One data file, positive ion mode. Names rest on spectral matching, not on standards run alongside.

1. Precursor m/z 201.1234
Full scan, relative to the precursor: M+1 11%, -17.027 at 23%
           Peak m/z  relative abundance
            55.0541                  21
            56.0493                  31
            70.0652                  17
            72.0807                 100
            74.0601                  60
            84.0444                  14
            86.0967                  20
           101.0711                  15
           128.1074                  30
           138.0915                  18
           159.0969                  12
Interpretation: Ion formula C9H17N2O3+; adduct and structure open. Confidence 1.00. RT 6.5 min. CE 50.
Candidates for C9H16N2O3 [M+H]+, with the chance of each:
3-[(1R)-1-hydroxyethyl]-6-propan-2-ylpiperazine-2,5-dione, CC(C)C1NC(=O)C(C(C)O)NC1=O (0.18)
not listed (0.82)

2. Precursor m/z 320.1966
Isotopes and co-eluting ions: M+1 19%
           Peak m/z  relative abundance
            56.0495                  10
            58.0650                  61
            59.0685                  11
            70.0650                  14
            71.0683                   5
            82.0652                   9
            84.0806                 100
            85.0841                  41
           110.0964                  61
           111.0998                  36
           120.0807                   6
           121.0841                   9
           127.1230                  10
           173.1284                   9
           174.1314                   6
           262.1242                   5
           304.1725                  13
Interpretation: C17H26N3O3+; most likely C17H25N3O3 as [M+H]+. No structure assigned. Confidence 0.87. RT 6.5 min. CE 50.
Candidates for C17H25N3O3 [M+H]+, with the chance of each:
NCCCN1CCCC1C(=O)NC(Cc1ccccc1)C(=O)O (in silico) (0.10)
not listed (0.90)

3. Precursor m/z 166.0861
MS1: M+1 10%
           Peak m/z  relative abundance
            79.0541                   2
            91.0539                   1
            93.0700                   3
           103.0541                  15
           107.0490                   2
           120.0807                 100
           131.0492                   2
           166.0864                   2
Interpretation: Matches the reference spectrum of Phenylalanine. Formula C9H11NO2, ion [M+H]+, structure OC(=O)C(N)Cc1ccccc1. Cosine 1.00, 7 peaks. RT 6.5 min. CE 50.

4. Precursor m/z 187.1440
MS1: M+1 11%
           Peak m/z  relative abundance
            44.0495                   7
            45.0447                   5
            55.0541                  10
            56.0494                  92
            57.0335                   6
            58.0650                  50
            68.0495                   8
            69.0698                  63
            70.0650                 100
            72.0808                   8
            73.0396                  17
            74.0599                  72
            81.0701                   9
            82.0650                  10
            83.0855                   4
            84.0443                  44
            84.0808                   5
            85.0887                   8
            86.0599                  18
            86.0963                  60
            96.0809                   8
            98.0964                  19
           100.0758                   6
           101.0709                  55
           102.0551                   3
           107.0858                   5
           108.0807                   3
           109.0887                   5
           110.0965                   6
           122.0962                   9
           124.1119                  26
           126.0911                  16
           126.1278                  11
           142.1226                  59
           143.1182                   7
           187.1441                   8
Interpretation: Ion formula C9H19N2O2+; adduct and structure open. May be an in-source fragment. Confidence 0.99. RT 6.5 min. CE 50.

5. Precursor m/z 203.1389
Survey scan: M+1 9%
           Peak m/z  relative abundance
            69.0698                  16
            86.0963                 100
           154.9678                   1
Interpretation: Ion formula C9H19N2O3+; adduct and structure open. Class: Carboxylic acids and derivatives. Confidence 0.99. RT 6.5 min. CE 50.
Candidates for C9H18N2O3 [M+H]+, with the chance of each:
Leu-ala, CC(C)CC(N)C(=O)NC(C)C(=O)O (0.24)
Ala-Ile, CCC(C)C(NC(=O)C(C)N)C(=O)O (0.06)
H-ile-ala-oh, CCC(C)C(N)C(=O)NC(C)C(=O)O (0.04)
not listed (0.66)

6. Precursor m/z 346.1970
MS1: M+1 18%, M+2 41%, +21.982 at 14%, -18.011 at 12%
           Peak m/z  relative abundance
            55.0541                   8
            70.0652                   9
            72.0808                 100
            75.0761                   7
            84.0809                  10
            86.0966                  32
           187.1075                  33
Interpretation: C15H28N3O6+; most likely C15H27N3O6 as [M+H]+. No structure assigned. Confidence 0.99. RT 6.5 min. CE 50.

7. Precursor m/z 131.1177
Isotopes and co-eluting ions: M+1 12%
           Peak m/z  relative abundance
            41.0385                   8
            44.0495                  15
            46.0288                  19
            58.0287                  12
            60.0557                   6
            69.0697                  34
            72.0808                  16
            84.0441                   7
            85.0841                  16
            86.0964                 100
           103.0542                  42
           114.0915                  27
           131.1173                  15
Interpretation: C6H15N2O+; most likely C6H14N2O as [M+H]+. No structure assigned. Confidence 0.96. RT 6.5 min. CE 50.
Candidates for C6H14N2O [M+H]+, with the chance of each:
N-(5-aminopentyl)formamide, NCCCCCNC=O (0.45)
not listed (0.55)

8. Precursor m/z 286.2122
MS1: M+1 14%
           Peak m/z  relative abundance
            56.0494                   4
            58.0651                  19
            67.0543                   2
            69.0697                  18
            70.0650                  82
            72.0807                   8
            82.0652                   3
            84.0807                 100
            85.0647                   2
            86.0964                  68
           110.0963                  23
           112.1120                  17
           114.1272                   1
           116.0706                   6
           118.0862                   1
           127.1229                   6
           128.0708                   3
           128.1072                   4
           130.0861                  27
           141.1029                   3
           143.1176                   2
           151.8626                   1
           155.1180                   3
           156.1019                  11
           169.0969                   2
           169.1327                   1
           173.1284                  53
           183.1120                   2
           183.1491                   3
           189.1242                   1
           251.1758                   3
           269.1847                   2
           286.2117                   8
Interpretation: Best ion formula, uncertain: C14H28N3O3+. Class: Carboxylic acids and derivatives. Confidence 0.82. RT 6.5 min. CE 50.

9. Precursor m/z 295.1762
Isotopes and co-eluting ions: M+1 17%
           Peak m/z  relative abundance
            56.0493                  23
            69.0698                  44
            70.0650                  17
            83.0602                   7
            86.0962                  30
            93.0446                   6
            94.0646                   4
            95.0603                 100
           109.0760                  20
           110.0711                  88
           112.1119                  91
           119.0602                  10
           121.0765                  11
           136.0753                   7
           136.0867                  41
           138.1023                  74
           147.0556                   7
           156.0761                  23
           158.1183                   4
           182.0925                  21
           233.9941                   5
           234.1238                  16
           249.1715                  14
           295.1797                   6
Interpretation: C14H23N4O3+; most likely C14H22N4O3 as [M+H]+. No structure assigned. Class: Carboxylic acids and derivatives. Confidence 0.80. RT 6.5 min. CE 50.

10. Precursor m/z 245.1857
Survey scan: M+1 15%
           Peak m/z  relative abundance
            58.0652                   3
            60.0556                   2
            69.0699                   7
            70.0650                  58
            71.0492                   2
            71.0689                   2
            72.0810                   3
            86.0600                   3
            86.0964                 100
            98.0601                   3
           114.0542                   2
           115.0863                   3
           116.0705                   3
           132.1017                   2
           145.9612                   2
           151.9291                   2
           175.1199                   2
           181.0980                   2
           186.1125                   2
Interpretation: C12H25N2O3+; most likely C12H24N2O3 as [M+H]+. No structure assigned. Class: Carboxylic acids and derivatives. Confidence 0.95. RT 6.5 min. CE 50.

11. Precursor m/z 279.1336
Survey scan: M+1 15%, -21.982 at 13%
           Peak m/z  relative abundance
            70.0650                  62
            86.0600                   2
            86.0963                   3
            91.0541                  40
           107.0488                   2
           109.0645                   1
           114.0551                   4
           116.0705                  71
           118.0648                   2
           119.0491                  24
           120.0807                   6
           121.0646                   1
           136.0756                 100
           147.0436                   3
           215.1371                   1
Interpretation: C14H18N2O4, seen as [M+H]+. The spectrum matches tyrosyl-proline, NC(Cc1ccc(O)cc1)C(=O)N1CCCC1C(=O)O (MSI level 2). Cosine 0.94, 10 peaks. RT 6.5 min. CE 50.

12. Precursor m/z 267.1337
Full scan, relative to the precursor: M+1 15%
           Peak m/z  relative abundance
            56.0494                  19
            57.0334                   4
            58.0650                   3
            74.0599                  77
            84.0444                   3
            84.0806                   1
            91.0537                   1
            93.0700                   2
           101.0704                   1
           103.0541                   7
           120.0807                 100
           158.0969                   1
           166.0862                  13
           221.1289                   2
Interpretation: Tentative: H-Thr-Phe-OH (C13H18N2O4, [M+H]+), CC(O)C(N)C(=O)NC(Cc1ccccc1)C(=O)O, or a close isomer. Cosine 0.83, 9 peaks. RT 6.5 min. CE 50.

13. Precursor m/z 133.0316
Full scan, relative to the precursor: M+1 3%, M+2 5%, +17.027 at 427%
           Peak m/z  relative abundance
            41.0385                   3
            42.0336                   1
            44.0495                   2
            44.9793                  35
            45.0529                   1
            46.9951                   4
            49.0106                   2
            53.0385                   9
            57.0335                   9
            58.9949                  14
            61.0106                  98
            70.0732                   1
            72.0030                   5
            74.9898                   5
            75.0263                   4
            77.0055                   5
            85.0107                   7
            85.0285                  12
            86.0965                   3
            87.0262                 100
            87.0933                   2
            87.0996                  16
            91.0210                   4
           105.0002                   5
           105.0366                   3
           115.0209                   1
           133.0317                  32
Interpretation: Ion formula C5H9O2S+; adduct and structure open. Confidence 1.00. RT 6.5 min. CE 50.

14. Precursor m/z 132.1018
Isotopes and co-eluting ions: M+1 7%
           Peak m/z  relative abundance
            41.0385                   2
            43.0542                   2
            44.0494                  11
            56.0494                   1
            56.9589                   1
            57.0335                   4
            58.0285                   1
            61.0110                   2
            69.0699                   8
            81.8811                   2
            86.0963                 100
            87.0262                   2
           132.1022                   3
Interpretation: Level 3: C6H13NO2 | [M+H]+ | Leucine or isomer | CC(C)CC(N)C(=O)O Ambiguous: Norleucine (CCCCC(N)C(=O)O) fits too. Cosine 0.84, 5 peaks. RT 6.5 min. CE 50.

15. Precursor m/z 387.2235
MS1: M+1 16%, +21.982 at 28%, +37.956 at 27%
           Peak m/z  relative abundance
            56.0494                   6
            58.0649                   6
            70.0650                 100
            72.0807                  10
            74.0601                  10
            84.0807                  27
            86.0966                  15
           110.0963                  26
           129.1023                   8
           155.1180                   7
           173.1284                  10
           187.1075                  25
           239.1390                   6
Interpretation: C17H31N4O6+; most likely C17H30N4O6 as [M+H]+. No structure assigned. Confidence 0.98. RT 6.5 min. CE 50.
Candidates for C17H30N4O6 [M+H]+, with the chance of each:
CC(NC(=O)C1CCCN1C(=O)C(NC(=O)C(N)C(C)O)C(C)C)C(=O)O (in silico) (0.17)
not listed (0.83)

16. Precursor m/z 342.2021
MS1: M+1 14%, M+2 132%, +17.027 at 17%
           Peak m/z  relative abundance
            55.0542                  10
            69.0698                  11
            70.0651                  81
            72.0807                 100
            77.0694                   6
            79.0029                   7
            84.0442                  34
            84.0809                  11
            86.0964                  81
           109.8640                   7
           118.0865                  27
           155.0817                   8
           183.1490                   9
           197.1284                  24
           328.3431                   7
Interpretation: Ion formula C16H28N3O5+; adduct and structure open. Confidence 0.99. RT 6.5 min. CE 50.

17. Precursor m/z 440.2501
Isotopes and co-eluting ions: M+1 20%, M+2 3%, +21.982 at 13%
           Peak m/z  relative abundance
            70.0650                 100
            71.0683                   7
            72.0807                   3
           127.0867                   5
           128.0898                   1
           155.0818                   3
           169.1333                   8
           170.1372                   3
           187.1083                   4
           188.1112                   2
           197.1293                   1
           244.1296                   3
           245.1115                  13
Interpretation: C20H34N5O6+; most likely C20H33N5O6 as [M+H]+. No structure assigned. Class: Polypeptides. Confidence 0.94. RT 6.5 min. CE 50.
Candidates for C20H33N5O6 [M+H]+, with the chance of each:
CC(NC(=O)C1CCCN1C(=O)CNC(=O)C(NC(=O)C1CCCN1)C(C)C)C(=O)O (in silico) (0.17)
CC(NC(=O)C1CCCN1C(=O)CNC(=O)C1CCCN1C(=O)C(N)C(C)C)C(=O)O (in silico) (0.03)
not listed (0.80)

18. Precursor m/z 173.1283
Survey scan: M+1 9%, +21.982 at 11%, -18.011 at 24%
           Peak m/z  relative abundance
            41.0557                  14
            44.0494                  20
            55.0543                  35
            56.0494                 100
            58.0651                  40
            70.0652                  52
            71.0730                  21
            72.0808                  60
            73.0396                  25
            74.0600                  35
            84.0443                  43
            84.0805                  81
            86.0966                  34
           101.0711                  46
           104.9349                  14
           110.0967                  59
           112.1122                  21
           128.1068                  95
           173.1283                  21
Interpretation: Ion formula C8H17N2O2+; adduct and structure open. May be an in-source fragment. Confidence 0.99. RT 6.5 min. CE 50.

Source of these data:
Organism: Escherichia coli
Instrument: Thermo Orbitrap Exploris 240
Sample: strain: clinical isolate; material: culture supernatant; dose: 4x MIC; time: 4 h
Title: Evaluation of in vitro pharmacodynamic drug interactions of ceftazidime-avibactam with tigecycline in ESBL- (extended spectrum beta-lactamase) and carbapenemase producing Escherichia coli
